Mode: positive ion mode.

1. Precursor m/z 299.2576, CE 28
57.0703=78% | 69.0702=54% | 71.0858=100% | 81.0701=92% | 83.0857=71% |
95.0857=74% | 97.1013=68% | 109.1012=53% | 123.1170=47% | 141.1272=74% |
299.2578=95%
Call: Composition C18H35O3+; not identified further. Likely class: Glycerolipids. Estimated probability 1.00.
Peak assignments: 299.2578 C18H35O3+ precursor; 141.1272 C9H17O+; 123.1170 C9H15+; 109.1012 C8H13+; 97.1013 C7H13+; 95.0857 C7H11+; 83.0857 C6H11+; 81.0701 C6H9+; 71.0858 C5H11+; 69.0702 C5H9+; 57.0703 C4H9+

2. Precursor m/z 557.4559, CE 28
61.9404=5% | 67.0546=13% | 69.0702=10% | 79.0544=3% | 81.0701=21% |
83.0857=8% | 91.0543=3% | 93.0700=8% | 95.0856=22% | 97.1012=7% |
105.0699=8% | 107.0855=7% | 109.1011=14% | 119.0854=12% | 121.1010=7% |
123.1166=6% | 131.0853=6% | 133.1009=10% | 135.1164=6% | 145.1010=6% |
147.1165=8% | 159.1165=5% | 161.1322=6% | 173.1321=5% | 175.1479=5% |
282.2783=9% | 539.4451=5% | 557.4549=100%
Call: Composition C36H61O4+; not identified further. Likely class: Fatty Acyls. Estimated probability 1.00.
Peak assignments: 557.4549 C36H61O4+ precursor; 539.4451 C36H59O3+ (H2O lost); 175.1479 C13H19+; 173.1321 C13H17+; 161.1322 C12H17+; 159.1165 C12H15+; 147.1165 C11H15+; 145.1010 C11H13+; 135.1164 C10H15+; 133.1009 C10H13+; 131.0853 C10H11+; 123.1166 C9H15+; 121.1010 C9H13+; 119.0854 C9H11+; 109.1011 C8H13+; 107.0855 C8H11+; 105.0699 C8H9+; 97.1012 C7H13+; 95.0856 C7H11+; 93.0700 C7H9+; 91.0543 C7H7+; 83.0857 C6H11+; 81.0701 C6H9+; 79.0544 C6H7+; 69.0702 C5H9+; 67.0546 C5H7+

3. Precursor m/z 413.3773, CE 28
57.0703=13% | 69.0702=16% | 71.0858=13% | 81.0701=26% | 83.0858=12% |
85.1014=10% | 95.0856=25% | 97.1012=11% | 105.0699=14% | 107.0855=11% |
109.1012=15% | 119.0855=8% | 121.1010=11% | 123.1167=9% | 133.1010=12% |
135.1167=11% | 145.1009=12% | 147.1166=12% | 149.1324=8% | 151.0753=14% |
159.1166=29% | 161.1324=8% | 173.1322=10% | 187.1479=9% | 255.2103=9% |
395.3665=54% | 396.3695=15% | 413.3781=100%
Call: Composition C29H49O+; not identified further. Likely class: Steroids and steroid derivatives. Estimated probability 1.00.
Peak assignments: 413.3781 C29H49O+ precursor; 395.3665 C29H47+ (H2O lost); 255.2103 C19H27+; 187.1479 C14H19+; 173.1322 C13H17+; 161.1324 C12H17+; 159.1166 C12H15+; 149.1324 C11H17+; 147.1166 C11H15+; 145.1009 C11H13+; 135.1167 C10H15+; 133.1010 C10H13+; 123.1167 C9H15+; 121.1010 C9H13+; 119.0855 C9H11+; 109.1012 C8H13+; 107.0855 C8H11+; 105.0699 C8H9+; 97.1012 C7H13+; 95.0856 C7H11+; 85.1014 C6H13+; 83.0858 C6H11+; 81.0701 C6H9+; 71.0858 C5H11+; 69.0702 C5H9+; 57.0703 C4H9+

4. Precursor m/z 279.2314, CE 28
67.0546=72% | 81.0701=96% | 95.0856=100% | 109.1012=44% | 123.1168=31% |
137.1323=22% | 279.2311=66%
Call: Composition C18H31O2+; not identified further. Likely class: Fatty Acyls. Estimated probability 1.00.
Peak assignments: 279.2311 C18H31O2+ precursor; 137.1323 C10H17+; 123.1168 C9H15+; 109.1012 C8H13+; 95.0856 C7H11+; 81.0701 C6H9+; 67.0546 C5H7+

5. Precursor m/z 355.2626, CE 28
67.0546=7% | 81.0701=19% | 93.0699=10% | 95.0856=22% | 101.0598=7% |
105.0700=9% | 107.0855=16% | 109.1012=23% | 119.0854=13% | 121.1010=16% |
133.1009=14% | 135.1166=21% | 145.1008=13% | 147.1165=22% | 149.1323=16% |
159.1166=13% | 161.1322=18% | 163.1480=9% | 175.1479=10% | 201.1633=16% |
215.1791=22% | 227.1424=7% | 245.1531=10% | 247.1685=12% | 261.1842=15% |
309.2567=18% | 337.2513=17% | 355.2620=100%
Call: Composition C24H35O2+; not identified further. Likely class: Steroids and steroid derivatives. Estimated probability 1.00.
Peak assignments: 355.2620 C24H35O2+ precursor; 309.2567 C23H33+ (CH2O2 lost); 261.1842 C17H25O2+ (C7H10 lost); 247.1685 C16H23O2+; 245.1531 C16H21O2+; 227.1424 C16H19O+; 215.1791 C16H23+; 201.1633 C15H21+; 175.1479 C13H19+; 163.1480 C12H19+; 161.1322 C12H17+; 159.1166 C12H15+; 149.1323 C11H17+; 147.1165 C11H15+; 145.1008 C11H13+; 135.1166 C10H15+; 133.1009 C10H13+; 121.1010 C9H13+; 119.0854 C9H11+; 109.1012 C8H13+; 107.0855 C8H11+; 105.0700 C8H9+; 101.0598 C5H9O2+; 95.0856 C7H11+; 93.0699 C7H9+; 81.0701 C6H9+; 67.0546 C5H7+

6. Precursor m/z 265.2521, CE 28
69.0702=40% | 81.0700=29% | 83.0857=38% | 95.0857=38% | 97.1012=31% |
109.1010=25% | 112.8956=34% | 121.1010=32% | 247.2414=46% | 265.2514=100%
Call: Composition C18H33O+; not identified further. Likely class: Fatty Acyls. Estimated probability 1.00.
Peak assignments: 265.2514 C18H33O+ precursor; 247.2414 C18H31+ (H2O lost); 121.1010 C9H13+; 109.1010 C8H13+; 97.1012 C7H13+; 95.0857 C7H11+; 83.0857 C6H11+; 81.0700 C6H9+; 69.0702 C5H9+

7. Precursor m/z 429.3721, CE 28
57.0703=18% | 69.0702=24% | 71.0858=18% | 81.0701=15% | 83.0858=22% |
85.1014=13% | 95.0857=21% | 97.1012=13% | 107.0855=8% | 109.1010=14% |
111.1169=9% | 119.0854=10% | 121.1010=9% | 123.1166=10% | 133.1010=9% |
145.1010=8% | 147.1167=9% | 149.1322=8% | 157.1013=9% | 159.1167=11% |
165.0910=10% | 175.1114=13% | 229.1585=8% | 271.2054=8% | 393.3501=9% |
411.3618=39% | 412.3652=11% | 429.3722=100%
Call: C29H49O2+; most likely C29H48O2 as [M+H]+. No structure assigned. Likely class: Steroids and steroid derivatives. Estimated probability 0.95.
Possible structures for C29H48O2 [M+H]+ (probability): 0.46 CCC(CCC(C)C1CCC2C3C(=O)C=C4CC(O)CCC4(C)C3CCC12C)C(C)C; 0.08 Stigmastane-3,6-dione, CCC(CCC(C)C1CCC2C3CC(=O)C4CC(=O)CCC4(C)C3CCC12C)C(C)C; 0.04 CCC(CCC(C)C1CCC2C3C(C=O)=C4CC(O)CCC4(C)C3CCC12C)C(C)C; 0.03 CCC(CCC(C)C1CCC2C3C(=O)C(=O)C4CCCCC4(C)C3CCC12C)C(C)C; 0.39 not listed
Peak assignments: 429.3722 C29H49O2+ precursor; 411.3618 C29H47O+ (H2O lost); 271.2054 C19H27O+; 229.1585 C16H21O+; 175.1114 C12H15O+; 165.0910 C10H13O2+; 159.1167 C12H15+; 157.1013 C12H13+; 149.1322 C11H17+; 147.1167 C11H15+; 145.1010 C11H13+; 133.1010 C10H13+; 123.1166 C9H15+; 121.1010 C9H13+; 119.0854 C9H11+; 111.1169 C8H15+; 109.1010 C8H13+; 107.0855 C8H11+; 97.1012 C7H13+; 95.0857 C7H11+; 85.1014 C6H13+; 83.0858 C6H11+; 81.0701 C6H9+; 71.0858 C5H11+; 69.0702 C5H9+; 57.0703 C4H9+

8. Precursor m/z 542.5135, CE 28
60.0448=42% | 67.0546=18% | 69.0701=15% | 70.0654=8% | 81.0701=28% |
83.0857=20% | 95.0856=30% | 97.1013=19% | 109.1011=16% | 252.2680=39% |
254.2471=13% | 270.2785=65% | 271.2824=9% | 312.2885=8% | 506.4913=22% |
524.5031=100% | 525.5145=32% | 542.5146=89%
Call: C33H68NO4+; most likely C33H67NO4 as [M+H]+. No structure assigned. Likely class: Sphingolipids. Estimated probability 0.97.
Peak assignments: 542.5146 C33H68NO4+ precursor; 524.5031 C33H66NO3+ (H2O lost); 270.2785 C17H36NO+; 254.2471 C16H32NO+; 252.2680 C17H34N+; 109.1011 C8H13+; 97.1013 C7H13+; 95.0856 C7H11+; 83.0857 C6H11+; 81.0701 C6H9+; 70.0654 C4H8N+; 69.0701 C5H9+; 67.0546 C5H7+; 60.0448 C2H6NO+

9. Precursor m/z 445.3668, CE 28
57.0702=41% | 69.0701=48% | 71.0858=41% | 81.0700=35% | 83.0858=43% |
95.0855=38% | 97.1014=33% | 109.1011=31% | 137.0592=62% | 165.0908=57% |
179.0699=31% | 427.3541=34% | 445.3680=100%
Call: Composition C29H49O3+; not identified further. Likely class: Prenol lipids. Estimated probability 0.98.
Peak assignments: 445.3680 C29H49O3+ precursor; 179.0699 C10H11O3+; 165.0908 C10H13O2+; 137.0592 C8H9O2+; 109.1011 C8H13+; 97.1014 C7H13+; 95.0855 C7H11+; 83.0858 C6H11+; 81.0700 C6H9+; 71.0858 C5H11+; 69.0701 C5H9+; 57.0702 C4H9+

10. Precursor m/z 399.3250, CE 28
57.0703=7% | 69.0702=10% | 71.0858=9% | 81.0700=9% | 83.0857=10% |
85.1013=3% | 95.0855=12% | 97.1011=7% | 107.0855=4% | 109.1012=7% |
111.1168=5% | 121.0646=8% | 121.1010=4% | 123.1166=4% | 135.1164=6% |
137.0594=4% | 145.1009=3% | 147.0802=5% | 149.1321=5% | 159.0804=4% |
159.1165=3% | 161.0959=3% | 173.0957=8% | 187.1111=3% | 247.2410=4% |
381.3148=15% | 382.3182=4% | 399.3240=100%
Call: Composition C27H43O2+; not identified further. Likely class: Steroids and steroid derivatives. Estimated probability 0.98.
Possible structures for C27H42O2 [M+H]+ (probability): 0.24 CC(C)CCCC(C)C1CCC2C3CC(=O)C4CC(=O)C=CC4(C)C3CCC12C; 0.12 CC(C)CCCC(C)C1CCC2C3CCC45OC4C(=O)C=CC5(C)C3CCC12C; 0.09 CC(CCCC(C)(C)O)C1CCC2C3CC=C4CC(=O)C=CC4(C)C3CCC12C; 0.06 CC(C)CCCC(C)C1CCC2C3C=CC4=CC(=O)C(O)CC4(C)C3CCC12C; 0.49 not listed
Peak assignments: 399.3240 C27H43O2+ precursor; 381.3148 C27H41O+ (H2O lost); 247.2410 C18H31+; 187.1111 C13H15O+; 173.0957 C12H13O+; 161.0959 C11H13O+; 159.1165 C12H15+; 159.0804 C11H11O+; 149.1321 C11H17+; 147.0802 C10H11O+; 145.1009 C11H13+; 137.0594 C8H9O2+; 135.1164 C10H15+; 123.1166 C9H15+; 121.1010 C9H13+; 121.0646 C8H9O+; 111.1168 C8H15+; 109.1012 C8H13+; 107.0855 C8H11+; 97.1011 C7H13+; 95.0855 C7H11+; 85.1013 C6H13+; 83.0857 C6H11+; 81.0700 C6H9+; 71.0858 C5H11+; 69.0702 C5H9+; 57.0703 C4H9+

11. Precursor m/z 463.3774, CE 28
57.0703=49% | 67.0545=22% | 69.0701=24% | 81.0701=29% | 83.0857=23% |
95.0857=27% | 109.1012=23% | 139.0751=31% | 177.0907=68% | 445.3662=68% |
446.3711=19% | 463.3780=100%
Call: Best ion formula, uncertain: C29H51O4+. Estimated probability 0.88.
Peak assignments: 463.3780 C29H51O4+ precursor; 445.3662 C29H49O3+ (H2O lost); 177.0907 C11H13O2+; 139.0751 C8H11O2+; 109.1012 C8H13+; 95.0857 C7H11+; 83.0857 C6H11+; 81.0701 C6H9+; 69.0701 C5H9+; 67.0545 C5H7+; 57.0703 C4H9+

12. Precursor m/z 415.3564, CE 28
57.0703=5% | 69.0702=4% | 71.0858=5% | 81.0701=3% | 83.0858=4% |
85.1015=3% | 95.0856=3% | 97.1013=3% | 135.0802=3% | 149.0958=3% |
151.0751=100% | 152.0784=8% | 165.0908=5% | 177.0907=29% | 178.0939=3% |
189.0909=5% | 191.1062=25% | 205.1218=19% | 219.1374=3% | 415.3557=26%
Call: Best ion formula, uncertain: C28H47O2+. Likely class: Prenol lipids. Estimated probability 0.87.
Peak assignments: 415.3557 C28H47O2+ precursor; 205.1218 C13H17O2+; 191.1062 C12H15O2+; 189.0909 C12H13O2+; 177.0907 C11H13O2+; 165.0908 C10H13O2+; 151.0751 C9H11O2+; 71.0858 C5H11+; 57.0703 C4H9+

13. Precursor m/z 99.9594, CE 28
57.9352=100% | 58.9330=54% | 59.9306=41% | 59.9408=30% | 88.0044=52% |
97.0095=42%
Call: Not annotated.

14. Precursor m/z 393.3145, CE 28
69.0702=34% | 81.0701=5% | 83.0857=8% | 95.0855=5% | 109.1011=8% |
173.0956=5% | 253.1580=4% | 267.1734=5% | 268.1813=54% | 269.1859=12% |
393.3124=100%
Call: Unknown.

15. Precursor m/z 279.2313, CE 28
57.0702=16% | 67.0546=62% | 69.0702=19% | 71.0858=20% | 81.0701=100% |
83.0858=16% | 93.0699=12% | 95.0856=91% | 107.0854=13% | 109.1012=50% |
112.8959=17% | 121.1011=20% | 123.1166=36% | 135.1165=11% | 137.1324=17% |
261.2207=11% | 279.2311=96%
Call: Composition C18H31O2+; not identified further. Likely class: Fatty Acyls. Estimated probability 1.00.
Peak assignments: 279.2311 C18H31O2+ precursor; 261.2207 C18H29O+ (H2O lost); 137.1324 C10H17+; 135.1165 C10H15+; 123.1166 C9H15+; 121.1011 C9H13+; 109.1012 C8H13+; 107.0854 C8H11+; 95.0856 C7H11+; 93.0699 C7H9+; 83.0858 C6H11+; 81.0701 C6H9+; 71.0858 C5H11+; 69.0702 C5H9+; 67.0546 C5H7+; 57.0702 C4H9+

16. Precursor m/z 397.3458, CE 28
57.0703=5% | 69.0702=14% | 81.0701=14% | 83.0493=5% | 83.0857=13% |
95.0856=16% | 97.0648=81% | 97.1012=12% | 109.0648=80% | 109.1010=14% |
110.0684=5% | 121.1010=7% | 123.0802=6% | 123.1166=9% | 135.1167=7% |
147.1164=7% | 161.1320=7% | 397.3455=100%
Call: C28H45O+; most likely C28H44O as [M+H]+. No structure assigned. Likely class: Steroids and steroid derivatives. Estimated probability 0.96.
Possible structures for C28H44O [M+H]+ (probability): 0.30 Ergosta-4,24(28)-dien-3-one, C=C(CCC(C)C1CCC2C3CCC4=CC(=O)CCC4(C)C3CCC12C)C(C)C; 0.04 CCC(C=CCC1CCC2C3CCC4=CC(=O)CCC4(C)C3CCC12C)C(C)C; 0.66 not listed
Peak assignments: 397.3455 C28H45O+ precursor; 161.1320 C12H17+; 147.1164 C11H15+; 135.1167 C10H15+; 123.1166 C9H15+; 123.0802 C8H11O+; 121.1010 C9H13+; 109.1010 C8H13+; 109.0648 C7H9O+; 97.1012 C7H13+; 97.0648 C6H9O+; 95.0856 C7H11+; 83.0857 C6H11+; 83.0493 C5H7O+; 81.0701 C6H9+; 69.0702 C5H9+; 57.0703 C4H9+

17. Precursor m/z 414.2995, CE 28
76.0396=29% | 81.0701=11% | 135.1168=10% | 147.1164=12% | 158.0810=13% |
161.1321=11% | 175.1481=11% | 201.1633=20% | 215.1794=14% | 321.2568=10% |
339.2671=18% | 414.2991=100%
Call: Composition C26H40NO3+; not identified further. Likely class: Steroids and steroid derivatives. Estimated probability 1.00.
Peak assignments: 414.2991 C26H40NO3+ precursor; 339.2671 C24H35O+ (C2H5NO2 lost); 321.2568 C24H33+ (C2H7NO3 lost); 215.1794 C16H23+; 201.1633 C15H21+; 175.1481 C13H19+; 161.1321 C12H17+; 158.0810 C7H12NO3+; 147.1164 C11H15+; 135.1168 C10H15+; 81.0701 C6H9+; 76.0396 C2H6NO2+

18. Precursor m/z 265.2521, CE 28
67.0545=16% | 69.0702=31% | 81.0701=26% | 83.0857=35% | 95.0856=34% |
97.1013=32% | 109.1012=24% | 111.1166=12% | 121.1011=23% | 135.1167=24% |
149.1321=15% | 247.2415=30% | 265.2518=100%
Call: Composition C18H33O+; not identified further. Likely class: Fatty Acyls. Estimated probability 1.00.
Peak assignments: 265.2518 C18H33O+ precursor; 247.2415 C18H31+ (H2O lost); 149.1321 C11H17+; 135.1167 C10H15+; 121.1011 C9H13+; 111.1166 C8H15+; 109.1012 C8H13+; 97.1013 C7H13+; 95.0856 C7H11+; 83.0857 C6H11+; 81.0701 C6H9+; 69.0702 C5H9+; 67.0545 C5H7+

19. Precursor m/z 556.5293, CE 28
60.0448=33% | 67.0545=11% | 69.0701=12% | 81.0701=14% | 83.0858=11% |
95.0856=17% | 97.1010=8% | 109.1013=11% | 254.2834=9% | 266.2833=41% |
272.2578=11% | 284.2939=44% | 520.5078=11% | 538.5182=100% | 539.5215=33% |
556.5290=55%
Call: C34H70NO4+; most likely C34H69NO4 as [M+H]+. No structure assigned. Likely class: Sphingolipids. Estimated probability 0.97.
Peak assignments: 556.5290 C34H70NO4+ precursor; 538.5182 C34H68NO3+ (H2O lost); 520.5078 C34H66NO2+ (2 H2O lost); 284.2939 C18H38NO+; 272.2578 C16H34NO2+; 266.2833 C18H36N+; 254.2834 C17H36N+; 109.1013 C8H13+; 97.1010 C7H13+; 95.0856 C7H11+; 83.0858 C6H11+; 81.0701 C6H9+; 69.0701 C5H9+; 67.0545 C5H7+; 60.0448 C2H6NO+

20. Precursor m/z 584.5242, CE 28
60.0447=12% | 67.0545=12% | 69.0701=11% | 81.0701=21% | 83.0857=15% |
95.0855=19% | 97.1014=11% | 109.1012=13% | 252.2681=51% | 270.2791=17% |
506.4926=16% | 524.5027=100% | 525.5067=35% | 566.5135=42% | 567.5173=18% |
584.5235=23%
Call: C35H70NO5+; most likely C35H69NO5 as [M+H]+. No structure assigned. Estimated probability 0.96.
Peak assignments: 584.5235 C35H70NO5+ precursor; 566.5135 C35H68NO4+ (H2O lost); 524.5027 C33H66NO3+ (C2H4O2 lost); 506.4926 C33H64NO2+ (C2H6O3 lost); 270.2791 C17H36NO+; 252.2681 C17H34N+; 109.1012 C8H13+; 97.1014 C7H13+; 95.0855 C7H11+; 83.0857 C6H11+; 81.0701 C6H9+; 69.0701 C5H9+; 67.0545 C5H7+; 60.0447 C2H6NO+

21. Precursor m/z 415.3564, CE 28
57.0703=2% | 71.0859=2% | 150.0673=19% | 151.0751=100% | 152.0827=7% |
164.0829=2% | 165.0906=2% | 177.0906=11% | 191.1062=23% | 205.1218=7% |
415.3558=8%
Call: Best ion formula, uncertain: C28H47O2+. Likely class: Prenol lipids. Estimated probability 0.87.
Peak assignments: 415.3558 C28H47O2+ precursor; 205.1218 C13H17O2+; 191.1062 C12H15O2+; 177.0906 C11H13O2+; 151.0751 C9H11O2+; 150.0673 C9H10O2+•

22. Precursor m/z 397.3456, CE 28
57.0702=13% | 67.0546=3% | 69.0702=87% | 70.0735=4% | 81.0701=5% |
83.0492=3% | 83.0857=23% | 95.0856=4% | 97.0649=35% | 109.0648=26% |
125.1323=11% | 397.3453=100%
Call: Composition C28H45O+; not identified further. Likely class: Steroids and steroid derivatives. Estimated probability 1.00.
Peak assignments: 397.3453 C28H45O+ precursor; 125.1323 C9H17+; 109.0648 C7H9O+; 97.0649 C6H9O+; 95.0856 C7H11+; 83.0857 C6H11+; 81.0701 C6H9+; 69.0702 C5H9+; 57.0702 C4H9+
